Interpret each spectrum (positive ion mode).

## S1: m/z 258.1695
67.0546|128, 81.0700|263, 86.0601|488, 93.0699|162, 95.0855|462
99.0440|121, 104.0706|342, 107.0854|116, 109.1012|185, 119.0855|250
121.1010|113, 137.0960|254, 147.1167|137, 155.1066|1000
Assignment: Composition C13H24NO4+; not identified further. It comes off at 155 s.
Assigned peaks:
- m/z 67.0546 C5H7+
- m/z 81.0700 C6H9+
- m/z 86.0601 C4H8NO+
- m/z 93.0699 C7H9+
- m/z 95.0855 C7H11+
- m/z 99.0440 C5H7O2+
- m/z 104.0706 C4H10NO2+
- m/z 107.0854 C8H11+
- m/z 109.1012 C8H13+
- m/z 119.0855 C9H11+
- m/z 137.0960 C9H13O+
- m/z 147.1167 C11H15+
- m/z 155.1066 C9H15O2+

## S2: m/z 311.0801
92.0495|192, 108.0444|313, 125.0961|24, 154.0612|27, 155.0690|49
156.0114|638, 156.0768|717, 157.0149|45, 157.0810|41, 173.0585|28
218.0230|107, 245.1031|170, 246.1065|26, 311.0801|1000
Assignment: [M+H]+, C12H14N4O4S, COc1cc(NS(=O)(=O)c2ccc(N)cc2)nc(OC)n1, Sulfadimethoxine [level 2] Could also be Sulfadoxine (COc1ncnc(NS(=O)(=O)c2ccc(N)cc2)c1OC). Compound class: Benzenoids > Benzene and substituted derivatives. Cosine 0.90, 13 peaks. It comes off at 155 s.
Assigned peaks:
- m/z 92.0495 C6H6N+
- m/z 108.0444 C6H6NO+
- m/z 154.0612 C6H8N3O2+
- m/z 156.0114 C6H6NO2S+
- m/z 156.0768 C6H10N3O2+
- m/z 218.0230 C6H8N3O4S+
- m/z 245.1031 C12H13N4O2+
- m/z 311.0801 precursor

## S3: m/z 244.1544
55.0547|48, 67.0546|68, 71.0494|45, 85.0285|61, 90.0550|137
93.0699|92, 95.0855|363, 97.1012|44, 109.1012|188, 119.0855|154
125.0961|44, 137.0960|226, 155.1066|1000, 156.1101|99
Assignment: Composition C12H22NO4+; not identified further. It comes off at 156 s.
Assigned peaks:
- m/z 55.0547 C4H7+
- m/z 67.0546 C5H7+
- m/z 71.0494 C4H7O+
- m/z 85.0285 C4H5O2+
- m/z 90.0550 C3H8NO2+
- m/z 93.0699 C7H9+
- m/z 95.0855 C7H11+
- m/z 97.1012 C7H13+
- m/z 109.1012 C8H13+
- m/z 119.0855 C9H11+
- m/z 137.0960 C9H13O+
- m/z 155.1066 C9H15O2+

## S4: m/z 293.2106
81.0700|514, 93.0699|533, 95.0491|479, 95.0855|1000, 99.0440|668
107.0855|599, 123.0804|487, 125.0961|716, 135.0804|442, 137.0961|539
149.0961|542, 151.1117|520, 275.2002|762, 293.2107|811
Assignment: Composition C18H29O3+; not identified further. Likely class: Fatty Acyls. It comes off at 157 s.
Assigned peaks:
- m/z 81.0700 C6H9+
- m/z 93.0699 C7H9+
- m/z 95.0491 C6H7O+
- m/z 95.0855 C7H11+
- m/z 99.0440 C5H7O2+
- m/z 107.0855 C8H11+
- m/z 135.0804 C9H11O+
- m/z 137.0961 C9H13O+
- m/z 149.0961 C10H13O+
- m/z 151.1117 C10H15O+
- m/z 275.2002 C18H27O2+
- m/z 293.2107 precursor

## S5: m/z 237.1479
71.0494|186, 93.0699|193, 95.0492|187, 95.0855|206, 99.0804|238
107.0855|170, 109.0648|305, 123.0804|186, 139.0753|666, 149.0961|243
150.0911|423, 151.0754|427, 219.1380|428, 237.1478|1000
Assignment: Composition C14H21O3+; not identified further. It comes off at 157 s.
Assigned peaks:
- m/z 71.0494 C4H7O+
- m/z 93.0699 C7H9+
- m/z 95.0492 C6H7O+
- m/z 95.0855 C7H11+
- m/z 99.0804 C6H11O+
- m/z 107.0855 C8H11+
- m/z 109.0648 C7H9O+
- m/z 139.0753 C8H11O2+
- m/z 149.0961 C10H13O+
- m/z 151.0754 C9H11O2+
- m/z 219.1380 C14H19O2+
- m/z 237.1478 precursor

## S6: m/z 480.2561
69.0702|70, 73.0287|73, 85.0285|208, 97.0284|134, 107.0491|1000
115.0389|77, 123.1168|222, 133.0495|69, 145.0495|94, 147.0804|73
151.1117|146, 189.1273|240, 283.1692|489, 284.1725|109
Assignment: [M+NH4]+ of C25H34O8. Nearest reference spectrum 2-[1,7-bis(4-hydroxyphenyl)heptan-3-yloxy]-6-(hydroxymethyl)oxane-3,4,5-triol, OCC1OC(OC(CCCCc2ccc(O)cc2)CCc2ccc(O)cc2)C(O)C(O)C1O; the fit is partial, so an isomer is as likely. (Diarylheptanoids). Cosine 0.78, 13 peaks. It comes off at 157 s.
Assigned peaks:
- m/z 85.0285 C4H5O2+
- m/z 97.0284 C5H5O2+
- m/z 107.0491 C7H7O+
- m/z 145.0495 C6H9O4+
- m/z 147.0804 C10H11O+
- m/z 189.1273 C13H17O+
- m/z 283.1692 C19H23O2+

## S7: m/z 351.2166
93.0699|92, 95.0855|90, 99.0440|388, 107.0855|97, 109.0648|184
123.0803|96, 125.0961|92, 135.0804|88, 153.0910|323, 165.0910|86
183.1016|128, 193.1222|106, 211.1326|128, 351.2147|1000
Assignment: Likely formula C20H30O5 ([M+H]+, ion C20H31O5+). It comes off at 157 s.
Assigned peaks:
- m/z 93.0699 C7H9+
- m/z 95.0855 C7H11+
- m/z 99.0440 C5H7O2+
- m/z 107.0855 C8H11+
- m/z 109.0648 C7H9O+
- m/z 135.0804 C9H11O+
- m/z 153.0910 C9H13O2+
- m/z 165.0910 C10H13O2+
- m/z 183.1016 C10H15O3+
- m/z 193.1222 C12H17O2+
- m/z 211.1326 C12H19O3+
- m/z 351.2147 precursor

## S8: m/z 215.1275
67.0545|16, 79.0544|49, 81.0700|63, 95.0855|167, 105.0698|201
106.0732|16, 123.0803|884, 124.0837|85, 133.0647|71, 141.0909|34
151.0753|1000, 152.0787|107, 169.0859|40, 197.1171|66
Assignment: Likely formula C11H18O4 ([M+H]+, ion C11H19O4+). Likely class: Fatty Acyls. It comes off at 158 s.
Chance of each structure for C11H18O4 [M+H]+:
- COC(=O)CCC=CCCCC(=O)OC (in silico) 11%
- dimethyl 2-(4-methylpent-4-enyl)propanedioate, C=C(C)CCCC(C(=O)OC)C(=O)OC 9%
- dimethyl (Z)-3-methyloct-2-enedioate, COC(=O)C=C(C)CCCCC(=O)OC 4%
- something else 76%
Assigned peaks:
- m/z 79.0544 C6H7+
- m/z 81.0700 C6H9+
- m/z 95.0855 C7H11+
- m/z 105.0698 C8H9+
- m/z 133.0647 C9H9O+
- m/z 151.0753 C9H11O2+
- m/z 169.0859 C9H13O3+
- m/z 197.1171 C11H17O3+

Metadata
Organism or sample type: Homo sapiens
Acquired on: Q Exactive
Material: arm skin swab
Method: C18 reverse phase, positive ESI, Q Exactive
Time: day 4
Extract: ethanol-water (9:1)
